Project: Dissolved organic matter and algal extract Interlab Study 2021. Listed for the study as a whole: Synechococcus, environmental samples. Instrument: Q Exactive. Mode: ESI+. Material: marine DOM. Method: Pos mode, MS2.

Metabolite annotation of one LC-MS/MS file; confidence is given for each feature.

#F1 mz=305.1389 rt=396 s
143.086:32[C11H11+ loss of C6H10O5] 145.101:29[C11H13+ loss of C6H8O5] 157.101:40[C12H13+ loss of C5H8O5] 159.117:28[C12H15+ loss of C5H6O5] 171.117:43[C13H15+ loss of C4H6O5] 182.118:32 185.097:37[C13H13O+ loss of C4H8O4] 185.133:27[C14H17+ loss of C3H4O5] 199.112:38[C14H15O+ loss of C3H6O4] 203.107:29[C13H15O2+ loss of C4H6O3] 213.127:31[C15H17O+ loss of C2H4O4] 217.122:39[C14H17O2+ loss of C3H4O3] 227.107:36[C15H15O2+ loss of C2H6O3] 231.099:28 231.137:34 241.123:30[C16H17O2+ loss of CH2O2 + H2O] 245.116:54 259.133:55[C16H19O3+ loss of CH2O2] 259.169:29 287.129:37[C17H19O4+ loss of H2O] 287.165:38 305.140:100[C17H21O5+ precursor]
Call: The ion is C17H21O5+.

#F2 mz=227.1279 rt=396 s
57.034:17[C3H5O+ loss of C9H14O3] 91.055:42[C7H7+ loss of C5H12O4] 93.071:21[C7H9+ loss of C5H10O4] 95.050:20[C6H7O+ loss of C6H12O3] 107.086:21[C8H11+ loss of C4H8O4] 109.065:49[C7H9O+ loss of C5H10O3] 111.045:81[C6H7O2+ loss of C6H12O2] 113.060:100[C6H9O2+ loss of C6H10O2] 121.102:35 123.081:35 135.081:21[C9H11O+ loss of C3H8O3] 145.101:23[C11H13+ loss of CH6O4] 149.096:88[C10H13O+ loss of C2H6O3] 163.112:31[C11H15O+ loss of CH2O2 + H2O] 166.123:20 167.071:33[C9H11O3+ loss of C3H8O] 167.107:17[C10H15O2+ loss of C2H4O2] 177.091:17[C11H13O2+ loss of CH6O2] 191.107:54[C12H15O2+ loss of 2 H2O] 194.118:38 195.102:33[C11H15O3+ loss of CH4O] 209.117:35[C12H17O3+ loss of H2O]
Call: Ion C12H19O4+, likely [M+H]+ of C12H18O4; structure open.

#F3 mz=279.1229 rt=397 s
73.066:100[C4H9O+] 87.045:16[C4H7O2+ loss of C11H12O3] 119.086:16[C9H11+ loss of C6H8O5] 131.086:15[C10H11+ loss of C5H8O5] 141.091:14[C8H13O2+ loss of C7H6O3] 145.087:42[C7H13O3+ loss of C8H6O2] 145.102:21[C11H13+ loss of C4H6O5] 159.081:23[C11H11O+ loss of C4H8O4] 159.117:17[C12H15+ loss of C3H4O5] 173.096:29[C12H13O+ loss of C3H6O4] 175.112:15[C12H15O+ loss of C3H4O4] 177.091:18[C11H13O2+ loss of C4H6O3] 187.112:17[C13H15O+ loss of C2H4O4] 191.107:22[C12H15O2+ loss of C3H4O3] 201.091:19[C13H13O2+ loss of C2H6O3] 205.085:17 219.101:35 219.137:20 233.116:25 261.114:17[C15H17O4+ loss of H2O] 261.150:17 279.125:42[C15H19O5+ precursor]
Call: Ion C15H19O5+, likely [M+H]+ of C15H18O5; structure open.

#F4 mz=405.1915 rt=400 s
81.071:78[C6H9+] 83.050:74[C5H7O+] 93.071:79[C7H9+] 95.050:78[C6H7O+] 95.086:77[C7H11+] 97.065:73[C6H9O+] 105.070:72[C8H9+] 107.086:95[C8H11+] 109.065:85[C7H9O+] 119.086:100[C9H11+] 133.101:91 145.101:79[C11H13+] 157.102:73[C12H13+] 159.081:73[C11H11O+] 173.096:73[C12H13O+] 225.128:71[C16H17O+ loss of C6H12O6] 241.123:75[C16H17O2+ loss of C6H12O5] 299.128:94[C18H19O4+ loss of C4H10O3] 327.124:77[C19H19O5+ loss of C3H10O2] 327.159:78[C20H23O4+ loss of C2H6O3] 387.136:70 387.186:98
Call: Ion C22H29O7+, likely [M+H]+ of C22H28O7; structure open.

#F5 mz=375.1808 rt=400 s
83.050:45[C5H7O+] 99.045:51[C5H7O2+] 107.086:43[C8H11+] 109.065:44[C7H9O+] 123.081:55 135.081:47[C9H11O+] 145.101:43 185.096:44[C13H13O+ loss of C8H14O5] 199.112:45[C14H15O+ loss of C7H12O5] 213.128:43[C15H17O+ loss of C6H10O5] 223.113:48[C16H15O+ loss of C5H12O5] 227.107:44[C15H15O2+ loss of C6H12O4] 241.122:43[C16H17O2+ loss of C5H10O4] 255.139:44[C17H19O2+ loss of C4H8O4] 269.118:67[C17H17O3+ loss of C4H10O3] 269.151:43 283.133:50[C18H19O3+ loss of C3H8O3] 315.127:56 315.158:51 329.143:46 357.173:86[C21H25O5+ loss of H2O] 375.183:100[C21H27O6+ precursor]
Call: Ion C21H27O6+, likely [M+H]+ of C21H26O6; structure open.

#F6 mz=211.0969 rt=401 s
55.019:15[C3H3O+ loss of C8H12O3] 79.055:18[C6H7+ loss of C5H8O4] 81.071:15[C6H9+ loss of C5H6O4] 93.071:15[C7H9+ loss of C4H6O4] 95.050:15[C6H7O+ loss of C5H8O3] 95.086:17[C7H11+ loss of C4H4O4] 105.070:18[C8H9+ loss of C3H6O4] 107.086:15[C8H11+ loss of C3H4O4] 109.065:25[C7H9O+ loss of C4H6O3] 119.086:18[C9H11+ loss of C2H4O4] 123.081:38 133.065:15[C9H9O+ loss of C2H6O3] 137.096:22[C9H13O+ loss of C2H2O3] 147.081:32[C10H11O+ loss of CH2O2 + H2O] 151.076:100[C9H11O2+ loss of C2H4O2] 151.112:16 165.091:87[C10H13O2+ loss of CH2O2] 169.086:50[C9H13O3+ loss of C2H2O] 179.070:14[C10H11O3+ loss of CH4O] 193.086:69[C11H13O3+ loss of H2O] 193.122:13 211.096:42[C11H15O4+ precursor]
Call: Ion C11H15O4+, likely [M+H]+ of C11H14O4; structure open.

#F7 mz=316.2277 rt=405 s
83.050:2[C5H7O+] 93.070:2[C7H9+] 95.086:2[C7H11+] 105.070:2[C8H9+] 119.086:2[C9H11+ loss of C11H19NO2] 157.101:2[C12H13+ loss of C8H17NO2] 183.116:2 197.097:2 197.133:2[C15H17+ loss of C5H13NO2] 211.112:2 212.201:5[C13H26NO+ loss of C7H4O] 214.159:6[C15H20N+ loss of C5H10O2] 215.107:3[C14H15O2+ loss of C6H15N] 229.122:3[C15H17O2+ loss of C5H13N] 229.182:12[C16H23N+•] 243.137:3 257.116:3 271.134:3 271.167:2 299.128:2 299.165:2 316.227:100[C20H30NO2+ precursor]
Call: The ion is C20H30NO2+.

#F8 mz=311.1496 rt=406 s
83.050:37[C5H7O+] 97.066:29[C6H9O+] 105.070:23[C8H9+] 107.086:24[C8H11+] 109.065:23[C7H9O+] 119.086:26[C9H11+ loss of C7H12O6] 135.081:28[C9H11O+ loss of C7H12O5] 145.101:23[C11H13+ loss of C5H10O6] 159.080:22[C11H11O+ loss of C5H12O5] 163.076:25[C10H11O2+ loss of C6H12O4] 173.096:35[C12H13O+ loss of C4H10O5] 177.091:28[C11H13O2+ loss of C5H10O4] 187.112:33[C13H15O+ loss of C3H8O5] 191.070:29[C11H11O3+ loss of C5H12O3] 191.107:36[C12H15O2+ loss of C4H8O4] 205.122:63[C13H17O2+ loss of C3H6O4] 215.107:41[C14H15O2+ loss of C2H8O4] 233.117:100[C14H17O3+ loss of C2H6O3] 261.112:24[C15H17O4+ loss of CH6O2] 265.143:84[C15H21O4+ loss of CH2O2] 293.140:31[C16H21O5+ loss of H2O] 311.149:30[C16H23O6+ precursor]
Call: Ion C16H23O6+, likely [M+H]+ of C16H22O6; structure open.

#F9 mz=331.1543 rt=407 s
81.071:27[C6H9+] 107.086:27[C8H11+] 157.101:28[C12H13+ loss of C7H10O5] 169.103:32[C13H13+ loss of C6H10O5] 171.117:27[C13H15+ loss of C6H8O5] 183.117:32[C14H15+ loss of C5H8O5] 197.133:29[C15H17+ loss of C4H6O5] 211.112:34[C15H15O+ loss of C4H8O4] 225.128:34[C16H17O+ loss of C3H6O4] 229.122:30 243.101:27 243.138:34[C16H19O2+ loss of C3H4O3] 248.132:28 253.124:29[C17H17O2+ loss of C2H6O3] 257.154:36[C17H21O2+ loss of C2H2O3] 267.139:26[C18H19O2+ loss of CH2O2 + H2O] 271.135:36[C17H19O3+ loss of C2H4O2] 285.150:57[C18H21O3+ loss of CH2O2] 299.136:29 313.145:54[C19H21O4+ loss of H2O] 313.182:29 331.157:100[C19H23O5+ precursor]
Call: The ion is C19H23O5+.

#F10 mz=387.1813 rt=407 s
69.034:35[C4H5O+] 81.071:44[C6H9+] 93.071:47[C7H9+] 95.050:40[C6H7O+] 105.071:43[C8H9+] 107.086:44[C8H11+] 109.065:44[C7H9O+] 119.086:47[C9H11+] 121.065:34[C8H9O+] 121.102:34 123.081:34 135.081:43[C9H11O+] 159.117:34[C12H15+] 161.096:37[C11H13O+] 173.096:37[C12H13O+] 187.112:41[C13H15O+] 189.092:36[C12H13O2+ loss of C10H14O4] 217.086:34[C13H13O3+ loss of C9H14O3] 267.138:37[C18H19O2+ loss of C4H8O4] 341.177:45[C21H25O4+ loss of CH2O2] 369.174:38 387.182:100[C22H27O6+ precursor]
Call: The ion is C22H27O6+.

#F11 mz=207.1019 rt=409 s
91.055:9[C7H7+ loss of C5H8O3] 93.071:7[C7H9+ loss of C5H6O3] 99.045:7[C5H7O2+ loss of C7H8O] 105.070:14[C8H9+ loss of C4H6O3] 107.086:8[C8H11+ loss of C4H4O3] 119.086:24[C9H11+ loss of C3H4O3] 121.065:16[C8H9O+ loss of C4H6O2] 133.065:7[C9H9O+ loss of C3H6O2] 133.101:18 137.096:8[C9H13O+ loss of C3H2O2] 147.081:27[C10H11O+ loss of C2H4O2] 147.117:16 149.060:100[C9H9O2+ loss of C3H6O] 149.096:7[C10H13O+ loss of C2H2O2] 150.063:8 161.096:21[C11H13O+ loss of CH2O2] 161.133:9 165.091:13[C10H13O2+ loss of C2H2O] 179.107:9[C11H15O2+ loss of CO] 189.091:20[C12H13O2+ loss of H2O] 189.127:8 207.102:46[C12H15O3+ precursor]
Call: The ion is C12H15O3+.

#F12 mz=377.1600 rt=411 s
83.050:30[C5H7O+] 93.070:29[C7H9+] 109.065:28[C7H9O+] 171.117:31[C13H15+] 187.111:30[C13H15O+ loss of C7H10O6] 197.096:31[C14H13O+ loss of C6H12O6] 211.112:36[C15H15O+ loss of C5H10O6] 225.128:29[C16H17O+ loss of C4H8O6] 229.123:35[C15H17O2+ loss of C5H8O5] 239.107:29[C16H15O2+ loss of C4H10O5] 243.138:30[C16H19O2+ loss of C4H6O5] 253.124:32[C17H17O2+ loss of C3H8O5] 257.117:39[C16H17O3+ loss of C4H8O4] 271.133:53[C17H19O3+ loss of C3H6O4] 285.148:29[C18H21O3+ loss of C2H4O4] 299.128:43[C18H19O4+ loss of C2H6O3] 313.144:39[C19H21O4+ loss of CH2O2 + H2O] 317.139:37[C18H21O5+ loss of C2H4O2] 331.154:52[C19H23O5+ loss of CH2O2] 345.136:39[C19H21O6+ loss of CH4O] 359.148:43 377.159:100[C20H25O7+ precursor]
Call: The ion is C20H25O7+.

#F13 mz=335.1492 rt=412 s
83.050:29[C5H7O+] 109.065:30[C7H9O+] 145.101:29 157.101:41[C12H13+ loss of C6H10O6] 159.081:28[C11H11O+ loss of C7H12O5] 161.096:33[C11H13O+ loss of C7H10O5] 171.117:32[C13H15+ loss of C5H8O6] 173.096:30[C12H13O+ loss of C6H10O5] 187.112:38[C13H15O+ loss of C5H8O5] 201.091:33[C13H13O2+ loss of C5H10O4] 211.112:28[C15H15O+ loss of C3H8O5] 215.107:42[C14H15O2+ loss of C4H8O4] 229.123:46[C15H17O2+ loss of C3H6O4] 243.138:36[C16H19O2+ loss of C2H4O4] 257.118:44[C16H17O3+ loss of C2H6O3] 271.133:44[C17H19O3+ loss of CH2O2 + H2O] 275.129:48[C16H19O4+ loss of C2H4O2] 289.144:50[C17H21O4+ loss of CH2O2] 303.125:34[C17H19O5+ loss of CH4O] 317.139:54[C18H21O5+ loss of H2O] 317.175:34 335.150:100[C18H23O6+ precursor]
Call: The ion is C18H23O6+.

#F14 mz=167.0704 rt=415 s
79.055:6[C6H7+ loss of C3H4O3] 93.071:6[C7H9+ loss of C2H2O3] 107.050:100[C7H7O+ loss of C2H4O2] 107.086:11 108.053:6 109.065:4[C7H9O+ loss of C2H2O2] 121.065:3 121.102:7 125.060:3 135.044:3 149.096:6 167.070:10[C9H11O3+ precursor]
Call: The ion is C9H11O3+.

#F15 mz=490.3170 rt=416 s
81.034:4[C5H5O+] 81.071:5[C6H9+] 93.071:9[C7H9+] 95.050:5[C6H7O+] 95.086:4[C7H11+] 105.070:5[C8H9+] 107.086:6[C8H11+] 109.065:7[C7H9O+] 110.097:93[C7H12N+] 119.086:5[C9H11+] 121.065:5[C8H9O+] 121.102:5 133.102:4 135.081:4[C9H11O+] 147.081:4[C10H11O+] 151.076:4[C9H11O2+] 161.096:5[C11H13O+] 163.076:4[C10H11O2+] 416.316:10[C26H42NO3+ loss of C2H2O3] 472.307:37[C28H42NO5+ loss of H2O] 473.311:6 490.318:100[C28H44NO6+ precursor]
Call: The ion is C28H44NO6+.

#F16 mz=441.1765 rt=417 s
59.050:100[C3H7O+] 81.071:10[C6H9+] 91.055:9[C7H7+] 93.071:11[C7H9+] 95.050:11[C6H7O+] 109.065:9[C7H9O+] 117.091:32[C6H13O2+] 119.086:13[C9H11+] 123.081:12 133.101:10 135.081:11[C9H11O+] 175.133:10[C9H19O3+] 189.091:8[C12H13O2+] 191.107:9[C12H15O2+] 257.118:10[C16H17O3+ loss of C5H12O7] 303.121:9 345.133:9[C19H21O6+ loss of C2H8O4] 349.130:11[C18H21O7+ loss of C3H8O3] 363.145:9[C19H23O7+ loss of C2H6O3] 408.231:49 409.233:27 410.229:16
Call: Ion C21H29O10+, likely [M+H]+ of C21H28O10; structure open.

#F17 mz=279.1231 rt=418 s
107.086:39[C8H11+ loss of C7H8O5] 119.086:40[C9H11+ loss of C6H8O5] 131.086:48[C10H11+ loss of C5H8O5] 133.101:42 145.101:64[C11H13+ loss of C4H6O5] 149.023:48[C8H5O3+ loss of C7H14O2] 149.096:48[C10H13O+ loss of C5H6O4] 159.081:67[C11H11O+ loss of C4H8O4] 159.117:52[C12H15+ loss of C3H4O5] 173.096:71[C12H13O+ loss of C3H6O4] 177.091:55[C11H13O2+ loss of C4H6O3] 187.112:39[C13H15O+ loss of C2H4O4] 191.107:56[C12H15O2+ loss of C3H4O3] 201.091:60[C13H13O2+ loss of C2H6O3] 205.085:51 205.123:43[C13H17O2+ loss of C2H2O3] 219.101:100[C13H15O3+ loss of C2H4O2] 219.137:64 233.117:59 261.113:51[C15H17O4+ loss of H2O] 261.149:56 279.126:91[C15H19O5+ precursor]
Call: The ion is C15H19O5+.

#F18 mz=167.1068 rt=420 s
55.019:15[C3H3O+ loss of C7H12O] 57.034:33[C3H5O+ loss of C7H10O] 79.055:35[C6H7+ loss of C4H8O2] 81.071:14[C6H9+ loss of C4H6O2] 83.050:10[C5H7O+ loss of C5H8O] 93.070:44[C7H9+ loss of C3H6O2] 95.050:21[C6H7O+ loss of C4H8O] 97.065:10[C6H9O+ loss of C4H6O] 105.070:26[C8H9+ loss of C2H6O2] 107.050:95[C7H7O+ loss of C3H8O] 107.086:100[C8H11+ loss of C2H4O2] 109.065:14[C7H9O+ loss of C3H6O] 111.081:8[C7H11O+ loss of C3H4O] 121.065:10[C8H9O+ loss of C2H6O] 121.101:58 125.060:10[C7H9O2+ loss of C3H6] 125.096:9[C8H13O+ loss of C2H2O] 131.086:13[C10H11+ loss of 2 H2O] 135.044:8 139.112:17[C9H15O+ loss of CO] 149.096:84[C10H13O+ loss of H2O] 167.107:53[C10H15O2+ precursor]
Call: Ion C10H15O2+, likely [M+H]+ of C10H14O2; structure open.

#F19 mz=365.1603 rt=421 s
109.065:36[C7H9O+] 119.086:42[C9H11+] 145.102:46[C11H13+] 157.102:37[C12H13+] 171.117:38[C13H15+ loss of C6H10O7] 189.090:37 199.112:49[C14H15O+ loss of C5H10O6] 217.122:38 227.107:36[C15H15O2+ loss of C4H10O5] 231.100:33 241.123:52[C16H17O2+ loss of C3H8O5] 245.117:45[C15H17O3+ loss of C4H8O4] 259.131:43 269.118:36[C17H17O3+ loss of C2H8O4] 273.113:35[C16H17O4+ loss of C3H8O3] 287.128:62[C17H19O4+ loss of C2H6O3] 301.144:42[C18H21O4+ loss of CH2O2 + H2O] 305.139:48[C17H21O5+ loss of C2H4O2] 319.155:38[C18H23O5+ loss of CH2O2] 333.135:39[C18H21O6+ loss of CH4O] 347.149:70[C19H23O6+ loss of H2O] 365.160:100[C19H25O7+ precursor]
Call: Ion C19H25O7+, likely [M+H]+ of C19H24O7; structure open.

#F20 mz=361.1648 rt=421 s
81.071:29[C6H9+] 91.055:28[C7H7+] 93.070:27[C7H9+] 109.065:27[C7H9O+] 119.086:28[C9H11+] 133.101:26 157.101:30[C12H13+] 199.112:29[C14H15O+ loss of C6H10O5] 213.092:29[C14H13O2+ loss of C6H12O4] 213.128:30[C15H17O+ loss of C5H8O5] 227.107:35[C15H15O2+ loss of C5H10O4] 241.123:43[C16H17O2+ loss of C4H8O4] 251.144:26[C18H19O+ loss of C2H6O5] 255.101:33[C16H15O3+ loss of C4H10O3] 255.138:42[C17H19O2+ loss of C3H6O4] 269.153:31 283.133:41[C18H19O3+ loss of C2H6O3] 297.148:37[C19H21O3+ loss of CH2O2 + H2O] 301.144:44[C18H21O4+ loss of C2H4O2] 315.160:51[C19H23O4+ loss of CH2O2] 343.154:57[C20H23O5+ loss of H2O] 361.165:100[C20H25O6+ precursor]
Call: The ion is C20H25O6+.
